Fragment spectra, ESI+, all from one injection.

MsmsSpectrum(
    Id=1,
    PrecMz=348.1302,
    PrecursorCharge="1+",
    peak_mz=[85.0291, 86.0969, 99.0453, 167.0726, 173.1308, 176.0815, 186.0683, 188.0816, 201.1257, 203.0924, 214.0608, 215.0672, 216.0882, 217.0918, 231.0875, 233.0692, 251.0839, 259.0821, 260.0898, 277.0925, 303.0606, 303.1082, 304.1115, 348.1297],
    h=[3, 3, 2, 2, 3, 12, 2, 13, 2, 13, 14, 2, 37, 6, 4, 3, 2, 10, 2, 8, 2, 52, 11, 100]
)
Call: Kinetin Riboside, OCC1OC(n2cnc3c(NCc4ccco4)ncnc32)C(O)C1O or a close isomer (C15H17N5O5, [M+H]+). Observed at 0.6 min.
Candidates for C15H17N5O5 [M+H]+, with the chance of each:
  Kinetin Riboside, OCC1OC(n2cnc3c(NCc4ccco4)ncnc32)C(O)C1O, p=48%
  CC#Cc1nc(N)c2c(C(N)=O)cn(C3OC(CO)C(O)C3O)c2n1, p=6%
  not listed, p=46%
Peak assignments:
  348.1297 C15H18N5O5+ (precursor)
  303.1082 C14H15N4O4+
  277.0925 C12H13N4O4+
  259.0821 C12H11N4O3+
  231.0875 C11H11N4O2+
  216.0882 C10H10N5O+
  215.0672 C8H11N2O5+
  214.0608 C11H8N3O2+
  188.0816 C10H10N3O+
  176.0815 C9H10N3O+
  86.0969 C5H12N+
  85.0291 C4H5O2+

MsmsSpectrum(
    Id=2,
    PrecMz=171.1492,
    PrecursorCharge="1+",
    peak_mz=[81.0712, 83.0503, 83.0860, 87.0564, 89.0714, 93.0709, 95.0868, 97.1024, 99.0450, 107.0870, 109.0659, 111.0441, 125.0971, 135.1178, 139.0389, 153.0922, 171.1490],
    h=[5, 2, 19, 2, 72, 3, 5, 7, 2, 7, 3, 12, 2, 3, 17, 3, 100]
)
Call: Ion C9H19N2O+, likely [M+H]+ of C9H18N2O; structure open. Observed at 0.1 min.
Candidates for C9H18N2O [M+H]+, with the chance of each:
  3-Cyclohexyl-1,1-dimethylurea, CN(C)C(=O)NC1CCCCC1, p=25%
  1-Cyclohexyl-3-ethylurea, CCNC(=O)NC1CCCCC1, p=5%
  not listed, p=70%
Peak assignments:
  171.1490 C9H19N2O+ (precursor)
  89.0714 C3H9N2O+
  83.0860 C6H11+

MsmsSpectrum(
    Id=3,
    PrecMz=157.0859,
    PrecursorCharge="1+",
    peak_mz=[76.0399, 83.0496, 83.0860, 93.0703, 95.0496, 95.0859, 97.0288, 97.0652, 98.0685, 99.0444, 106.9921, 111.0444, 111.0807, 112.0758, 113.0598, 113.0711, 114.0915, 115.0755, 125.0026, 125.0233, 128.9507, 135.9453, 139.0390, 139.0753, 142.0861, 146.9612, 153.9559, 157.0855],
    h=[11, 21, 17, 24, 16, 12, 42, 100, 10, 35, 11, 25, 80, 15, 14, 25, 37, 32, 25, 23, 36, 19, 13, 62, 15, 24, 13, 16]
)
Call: Composition C8H13O3+; not identified further. Observed at 0.6 min.
Peak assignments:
  157.0855 C8H13O3+ (precursor)
  139.0753 C8H11O2+
  115.0755 C6H11O2+
  113.0598 C6H9O2+
  111.0807 C7H11O+
  111.0444 C6H7O2+
  99.0444 C5H7O2+
  97.0652 C6H9O+
  97.0288 C5H5O2+
  95.0859 C7H11+
  95.0496 C6H7O+
  93.0703 C7H9+
  83.0860 C6H11+
  83.0496 C5H7O+

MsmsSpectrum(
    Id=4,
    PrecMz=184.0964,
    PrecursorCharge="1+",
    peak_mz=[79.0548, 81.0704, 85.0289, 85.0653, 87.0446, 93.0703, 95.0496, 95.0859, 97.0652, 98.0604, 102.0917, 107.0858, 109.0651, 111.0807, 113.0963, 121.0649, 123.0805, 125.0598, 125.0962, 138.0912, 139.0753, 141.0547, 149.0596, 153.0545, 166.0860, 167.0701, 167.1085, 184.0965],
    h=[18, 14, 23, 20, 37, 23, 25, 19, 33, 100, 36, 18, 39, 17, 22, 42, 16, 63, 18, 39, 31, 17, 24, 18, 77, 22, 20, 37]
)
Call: Composition C9H14NO3+; not identified further. Observed at 0.8 min.
Peak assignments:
  184.0965 C9H14NO3+ (precursor)
  167.0701 C9H11O3+
  166.0860 C9H12NO2+
  153.0545 C8H9O3+
  149.0596 C9H9O2+
  141.0547 C7H9O3+
  139.0753 C8H11O2+
  138.0912 C8H12NO+
  125.0598 C7H9O2+
  121.0649 C8H9O+
  113.0963 C7H13O+
  111.0807 C7H11O+
  109.0651 C7H9O+
  107.0858 C8H11+
  102.0917 C5H12NO+
  98.0604 C5H8NO+
  97.0652 C6H9O+
  95.0859 C7H11+
  95.0496 C6H7O+
  93.0703 C7H9+
  87.0446 C4H7O2+
  85.0653 C5H9O+
  85.0289 C4H5O2+
  81.0704 C6H9+
  79.0548 C6H7+

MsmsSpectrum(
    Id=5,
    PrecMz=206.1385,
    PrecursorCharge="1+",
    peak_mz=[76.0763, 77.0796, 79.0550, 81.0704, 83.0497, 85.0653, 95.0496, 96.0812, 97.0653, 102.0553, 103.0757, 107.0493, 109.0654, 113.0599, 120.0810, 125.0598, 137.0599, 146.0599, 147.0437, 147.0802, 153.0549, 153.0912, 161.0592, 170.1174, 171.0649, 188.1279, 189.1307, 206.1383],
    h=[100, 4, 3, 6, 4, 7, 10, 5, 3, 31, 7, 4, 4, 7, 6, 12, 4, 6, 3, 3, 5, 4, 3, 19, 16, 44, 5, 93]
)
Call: C9H19NO4, [M+H]+: Dexpanthenol or an isomer (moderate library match). CC(C)(CO)C(O)C(=O)NCCCO. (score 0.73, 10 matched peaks). Observed at 0.6 min.
Peak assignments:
  206.1383 C9H20NO4+ (precursor)
  188.1279 C9H18NO3+
  170.1174 C9H16NO2+
  113.0599 C6H9O2+
  103.0757 C5H11O2+
  102.0553 C4H8NO2+
  95.0496 C6H7O+
  85.0653 C5H9O+
  76.0763 C3H10NO+

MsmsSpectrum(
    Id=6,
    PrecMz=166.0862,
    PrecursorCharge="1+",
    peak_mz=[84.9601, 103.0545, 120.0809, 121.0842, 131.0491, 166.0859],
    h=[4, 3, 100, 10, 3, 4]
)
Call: Composition C9H12NO2+; not identified further. Observed at 0.6 min.
Peak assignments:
  166.0859 C9H12NO2+ (precursor)
  120.0809 C8H10N+

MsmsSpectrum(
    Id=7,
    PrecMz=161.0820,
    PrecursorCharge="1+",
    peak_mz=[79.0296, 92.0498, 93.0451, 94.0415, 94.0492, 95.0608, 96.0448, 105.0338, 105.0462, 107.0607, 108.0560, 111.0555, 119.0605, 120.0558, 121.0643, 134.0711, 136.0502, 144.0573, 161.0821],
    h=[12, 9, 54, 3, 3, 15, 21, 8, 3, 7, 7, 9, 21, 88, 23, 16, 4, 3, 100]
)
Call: Composition C8H9N4+; not identified further. Observed at 0.3 min.
Peak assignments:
  161.0821 C8H9N4+ (precursor)
  134.0711 C7H8N3+
  121.0643 C6H7N3+•
  120.0558 C6H6N3+
  119.0605 C7H7N2+
  108.0560 C5H6N3+
  107.0607 C6H7N2+
  95.0608 C5H7N2+
  93.0451 C5H5N2+
  92.0498 C6H6N+
  79.0296 C4H3N2+

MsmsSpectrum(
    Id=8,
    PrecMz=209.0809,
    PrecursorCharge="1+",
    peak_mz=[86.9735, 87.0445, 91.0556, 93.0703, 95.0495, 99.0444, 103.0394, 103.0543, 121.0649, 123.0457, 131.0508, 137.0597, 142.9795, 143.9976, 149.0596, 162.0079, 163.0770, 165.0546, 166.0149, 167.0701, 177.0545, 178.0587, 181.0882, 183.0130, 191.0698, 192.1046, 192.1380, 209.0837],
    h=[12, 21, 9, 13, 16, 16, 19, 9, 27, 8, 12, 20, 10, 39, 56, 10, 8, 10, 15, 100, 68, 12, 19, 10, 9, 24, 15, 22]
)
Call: Composition C11H13O4+; not identified further. Observed at 0.5 min.
Peak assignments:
  191.0698 C11H11O3+
  177.0545 C10H9O3+
  167.0701 C9H11O3+
  165.0546 C9H9O3+
  149.0596 C9H9O2+
  137.0597 C8H9O2+
  121.0649 C8H9O+
  103.0543 C8H7+
  103.0394 C4H7O3+
  99.0444 C5H7O2+
  95.0495 C6H7O+
  93.0703 C7H9+
  87.0445 C4H7O2+

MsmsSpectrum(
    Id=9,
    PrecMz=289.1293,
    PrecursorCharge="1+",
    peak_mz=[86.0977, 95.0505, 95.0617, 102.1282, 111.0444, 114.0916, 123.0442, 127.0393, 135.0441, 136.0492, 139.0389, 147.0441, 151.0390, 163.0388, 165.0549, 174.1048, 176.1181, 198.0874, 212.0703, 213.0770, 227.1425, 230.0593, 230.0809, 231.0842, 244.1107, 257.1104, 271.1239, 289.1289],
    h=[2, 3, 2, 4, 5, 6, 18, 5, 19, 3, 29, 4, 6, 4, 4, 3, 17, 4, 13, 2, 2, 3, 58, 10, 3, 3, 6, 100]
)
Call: Ion C14H17N4O3+, likely [M+H]+ of C14H16N4O3; structure open. Observed at 0.8 min.
Peak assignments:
  289.1289 C14H17N4O3+ (precursor)
  230.0809 C13H12NO3+
  212.0703 C13H10NO2+
  198.0874 C8H12N3O3+
  176.1181 C10H14N3+
  165.0549 C9H9O3+
  163.0388 C9H7O3+
  151.0390 C8H7O3+
  147.0441 C9H7O2+
  139.0389 C7H7O3+
  135.0441 C8H7O2+
  127.0393 C6H7O3+
  123.0442 C7H7O2+
  114.0916 C6H12NO+
  111.0444 C6H7O2+

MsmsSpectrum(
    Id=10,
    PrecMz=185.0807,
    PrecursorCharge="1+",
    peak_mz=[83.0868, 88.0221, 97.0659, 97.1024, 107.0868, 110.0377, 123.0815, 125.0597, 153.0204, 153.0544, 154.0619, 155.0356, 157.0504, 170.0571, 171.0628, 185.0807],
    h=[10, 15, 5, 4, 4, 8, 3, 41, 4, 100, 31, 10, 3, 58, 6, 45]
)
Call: Ion C9H13O4+, likely [M+H]+ of C9H12O4; structure open. Observed at 0.1 min.
Peak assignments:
  185.0807 C9H13O4+ (precursor)
  170.0571 C8H10O4+•
  154.0619 C8H10O3+•
  153.0544 C8H9O3+
  125.0597 C7H9O2+

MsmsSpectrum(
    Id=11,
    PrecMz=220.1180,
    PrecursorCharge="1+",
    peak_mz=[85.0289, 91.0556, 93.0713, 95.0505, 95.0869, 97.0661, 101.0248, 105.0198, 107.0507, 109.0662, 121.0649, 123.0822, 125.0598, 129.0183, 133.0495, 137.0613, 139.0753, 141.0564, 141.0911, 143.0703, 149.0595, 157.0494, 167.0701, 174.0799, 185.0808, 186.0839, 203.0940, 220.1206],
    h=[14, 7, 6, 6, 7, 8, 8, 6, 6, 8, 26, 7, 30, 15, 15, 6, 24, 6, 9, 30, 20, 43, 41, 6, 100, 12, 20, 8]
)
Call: Ion C9H18NO5+, likely [M+NH4]+ of C9H14O5; structure open. Observed at 0.8 min.
Peak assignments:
  185.0808 C9H13O4+
  167.0701 C9H11O3+
  157.0494 C7H9O4+
  149.0595 C9H9O2+
  143.0703 C7H11O3+
  141.0911 C8H13O2+
  139.0753 C8H11O2+
  133.0495 C5H9O4+
  125.0598 C7H9O2+
  121.0649 C8H9O+
  85.0289 C4H5O2+

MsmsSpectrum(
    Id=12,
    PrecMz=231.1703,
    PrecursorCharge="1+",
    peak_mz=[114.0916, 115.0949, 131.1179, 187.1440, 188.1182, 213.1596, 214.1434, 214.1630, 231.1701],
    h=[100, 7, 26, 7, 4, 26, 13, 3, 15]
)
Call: Composition C11H23N2O3+; not identified further. Observed at 0.8 min.
Candidates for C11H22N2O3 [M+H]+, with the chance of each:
  6-(5-hydroxypentanoylamino)hexanamide, NC(=O)CCCCCNC(=O)CCCCO, p=25%
  not listed, p=75%
Peak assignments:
  231.1701 C11H23N2O3+ (precursor)
  214.1434 C11H20NO3+
  213.1596 C11H21N2O2+
  187.1440 C9H19N2O2+
  131.1179 C6H15N2O+
  114.0916 C6H12NO+

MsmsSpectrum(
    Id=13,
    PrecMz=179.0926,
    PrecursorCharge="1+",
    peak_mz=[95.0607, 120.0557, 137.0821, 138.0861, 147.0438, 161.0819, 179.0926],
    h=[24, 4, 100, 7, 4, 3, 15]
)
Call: Composition C8H11N4O+; not identified further. Observed at 0.0 min.
Peak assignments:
  179.0926 C8H11N4O+ (precursor)
  137.0821 C6H9N4+
  120.0557 C6H6N3+
  95.0607 C5H7N2+

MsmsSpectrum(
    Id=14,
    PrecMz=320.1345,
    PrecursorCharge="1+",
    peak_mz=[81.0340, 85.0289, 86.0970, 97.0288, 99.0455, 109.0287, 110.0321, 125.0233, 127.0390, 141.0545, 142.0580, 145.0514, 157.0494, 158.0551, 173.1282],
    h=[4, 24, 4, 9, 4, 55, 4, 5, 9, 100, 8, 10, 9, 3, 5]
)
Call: Ion C13H22NO8+, likely [M+NH4]+ of C13H18O8; structure open. Observed at 0.6 min.
Candidates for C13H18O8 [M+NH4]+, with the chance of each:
  Methoxybenzenediol + O-Hex, COc1cc(O)ccc1OC1OC(CO)C(O)C(O)C1O, p=26%
  COc1cc(O)cc(OC2OC(CO)C(O)C(O)C2O)c1, p=13%
  Tachioside, COc1cc(OC2OC(CO)C(O)C(O)C2O)ccc1O, p=12%
  COc1ccc(O)c(OC2OC(CO)C(O)C(O)C2O)c1, p=7%
  COc1c(O)cccc1OC1OC(CO)C(O)C(O)C1O, p=6%
  not listed, p=36%
Peak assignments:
  157.0494 C7H9O4+
  141.0545 C7H9O3+
  127.0390 C6H7O3+
  125.0233 C6H5O3+
  109.0287 C6H5O2+
  97.0288 C5H5O2+
  85.0289 C4H5O2+

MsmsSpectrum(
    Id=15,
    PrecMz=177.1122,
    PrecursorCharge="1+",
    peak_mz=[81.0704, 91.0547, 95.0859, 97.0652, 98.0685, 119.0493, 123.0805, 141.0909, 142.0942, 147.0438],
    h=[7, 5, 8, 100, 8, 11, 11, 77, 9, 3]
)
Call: Ion C8H17O4+, likely [M+H]+ of C8H16O4; structure open. Observed at 0.8 min.
Candidates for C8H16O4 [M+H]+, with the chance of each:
  CC(O)C1(O)CCC(O)OC1C (in silico), p=18%
  2,3-Dihydropyrenophorolic acid, CC(O)CCC(O)CCC(=O)O, p=4%
  not listed, p=78%
Peak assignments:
  141.0909 C8H13O2+
  97.0652 C6H9O+
  95.0859 C7H11+
  91.0547 C7H7+
  81.0704 C6H9+

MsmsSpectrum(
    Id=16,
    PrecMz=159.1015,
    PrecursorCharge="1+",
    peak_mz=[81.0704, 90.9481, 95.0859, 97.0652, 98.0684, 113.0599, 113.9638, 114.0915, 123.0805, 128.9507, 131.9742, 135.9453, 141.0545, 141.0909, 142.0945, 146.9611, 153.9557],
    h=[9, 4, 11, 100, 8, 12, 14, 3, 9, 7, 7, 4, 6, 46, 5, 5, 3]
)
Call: Ion C8H15O3+, likely [M+H]+ of C8H14O3; structure open. Observed at 0.8 min.
Peak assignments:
  141.0909 C8H13O2+
  113.0599 C6H9O2+
  97.0652 C6H9O+
  95.0859 C7H11+
  81.0704 C6H9+

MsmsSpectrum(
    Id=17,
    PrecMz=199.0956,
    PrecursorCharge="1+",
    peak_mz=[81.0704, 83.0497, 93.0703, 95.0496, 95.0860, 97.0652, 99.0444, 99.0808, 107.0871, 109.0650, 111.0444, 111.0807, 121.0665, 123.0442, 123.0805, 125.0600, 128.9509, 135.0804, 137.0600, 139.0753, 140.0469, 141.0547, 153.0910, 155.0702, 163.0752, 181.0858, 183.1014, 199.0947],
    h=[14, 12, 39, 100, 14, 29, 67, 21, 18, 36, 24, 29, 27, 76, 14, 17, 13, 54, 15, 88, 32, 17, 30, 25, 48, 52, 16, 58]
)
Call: Unassigned. Observed at 0.8 min.

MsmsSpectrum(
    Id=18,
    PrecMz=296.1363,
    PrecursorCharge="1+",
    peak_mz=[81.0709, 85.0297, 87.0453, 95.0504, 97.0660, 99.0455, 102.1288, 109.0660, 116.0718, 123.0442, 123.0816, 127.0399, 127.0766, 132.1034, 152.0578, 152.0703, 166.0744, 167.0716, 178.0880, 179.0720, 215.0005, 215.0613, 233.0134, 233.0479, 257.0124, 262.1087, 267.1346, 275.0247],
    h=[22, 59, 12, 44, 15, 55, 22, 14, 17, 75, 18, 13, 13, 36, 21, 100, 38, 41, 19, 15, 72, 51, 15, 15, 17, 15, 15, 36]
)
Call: Unassigned. Observed at 0.7 min.

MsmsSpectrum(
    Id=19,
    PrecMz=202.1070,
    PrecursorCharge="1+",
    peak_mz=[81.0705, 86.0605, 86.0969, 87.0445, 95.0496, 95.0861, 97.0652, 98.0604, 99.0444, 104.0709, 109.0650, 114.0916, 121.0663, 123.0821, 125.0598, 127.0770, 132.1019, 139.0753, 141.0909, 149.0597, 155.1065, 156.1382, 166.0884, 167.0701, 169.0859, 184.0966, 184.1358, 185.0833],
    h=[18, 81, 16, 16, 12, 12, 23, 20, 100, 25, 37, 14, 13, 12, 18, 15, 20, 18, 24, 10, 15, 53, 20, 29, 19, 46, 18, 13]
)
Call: Composition C9H16NO4+; not identified further. May be an in-source fragment. Observed at 0.8 min.
Peak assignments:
  184.0966 C9H14NO3+
  167.0701 C9H11O3+
  149.0597 C9H9O2+
  141.0909 C8H13O2+
  139.0753 C8H11O2+
  132.1019 C6H14NO2+
  125.0598 C7H9O2+
  114.0916 C6H12NO+
  109.0650 C7H9O+
  104.0709 C4H10NO2+
  99.0444 C5H7O2+
  98.0604 C5H8NO+
  97.0652 C6H9O+
  95.0861 C7H11+
  95.0496 C6H7O+
  87.0445 C4H7O2+
  86.0969 C5H12N+
  86.0605 C4H8NO+
  81.0705 C6H9+

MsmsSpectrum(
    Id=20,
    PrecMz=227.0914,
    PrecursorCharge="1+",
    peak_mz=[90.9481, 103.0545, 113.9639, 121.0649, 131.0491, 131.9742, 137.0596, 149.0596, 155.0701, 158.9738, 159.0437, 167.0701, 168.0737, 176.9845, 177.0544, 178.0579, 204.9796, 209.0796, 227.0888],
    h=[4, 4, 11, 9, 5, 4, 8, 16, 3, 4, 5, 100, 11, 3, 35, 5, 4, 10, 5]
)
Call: Ion C11H15O5+, likely [M+H]+ of C11H14O5; structure open. Observed at 0.5 min.
Peak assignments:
  227.0888 C11H15O5+ (precursor)
  177.0544 C10H9O3+
  167.0701 C9H11O3+
  159.0437 C10H7O2+
  149.0596 C9H9O2+
  137.0596 C8H9O2+
  131.0491 C9H7O+
  121.0649 C8H9O+

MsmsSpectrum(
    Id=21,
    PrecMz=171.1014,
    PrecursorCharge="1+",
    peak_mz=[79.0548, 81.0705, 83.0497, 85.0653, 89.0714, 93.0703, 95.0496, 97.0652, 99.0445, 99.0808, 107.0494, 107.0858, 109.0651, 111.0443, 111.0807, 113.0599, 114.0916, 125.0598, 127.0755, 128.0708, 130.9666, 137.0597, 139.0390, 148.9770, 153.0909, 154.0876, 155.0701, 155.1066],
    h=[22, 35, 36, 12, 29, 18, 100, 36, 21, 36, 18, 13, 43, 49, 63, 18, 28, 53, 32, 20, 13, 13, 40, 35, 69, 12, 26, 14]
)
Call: Composition C9H15O3+; not identified further. Observed at 0.7 min.
Peak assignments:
  155.0701 C8H11O3+
  153.0909 C9H13O2+
  137.0597 C8H9O2+
  127.0755 C7H11O2+
  125.0598 C7H9O2+
  113.0599 C6H9O2+
  111.0807 C7H11O+
  111.0443 C6H7O2+
  109.0651 C7H9O+
  107.0858 C8H11+
  107.0494 C7H7O+
  99.0808 C6H11O+
  99.0445 C5H7O2+
  97.0652 C6H9O+
  95.0496 C6H7O+
  93.0703 C7H9+
  85.0653 C5H9O+
  83.0497 C5H7O+
  81.0705 C6H9+
  79.0548 C6H7+

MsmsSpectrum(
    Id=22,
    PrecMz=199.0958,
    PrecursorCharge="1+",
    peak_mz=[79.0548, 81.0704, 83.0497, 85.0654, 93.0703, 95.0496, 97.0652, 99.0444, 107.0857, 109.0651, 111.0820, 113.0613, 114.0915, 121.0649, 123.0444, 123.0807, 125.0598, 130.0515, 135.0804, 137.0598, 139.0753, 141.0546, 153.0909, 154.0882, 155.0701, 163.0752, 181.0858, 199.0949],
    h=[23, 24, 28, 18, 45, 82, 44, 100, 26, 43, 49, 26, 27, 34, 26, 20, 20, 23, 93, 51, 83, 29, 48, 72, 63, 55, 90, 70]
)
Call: Unknown. Observed at 0.6 min.

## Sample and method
Listed for the study as a whole: Homo sapiens, environmental samples
Instrument: Orbitrap (Q-Exactive)
Study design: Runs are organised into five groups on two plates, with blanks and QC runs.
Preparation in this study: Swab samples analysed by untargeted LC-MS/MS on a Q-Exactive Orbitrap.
Sample: material: swab
Repository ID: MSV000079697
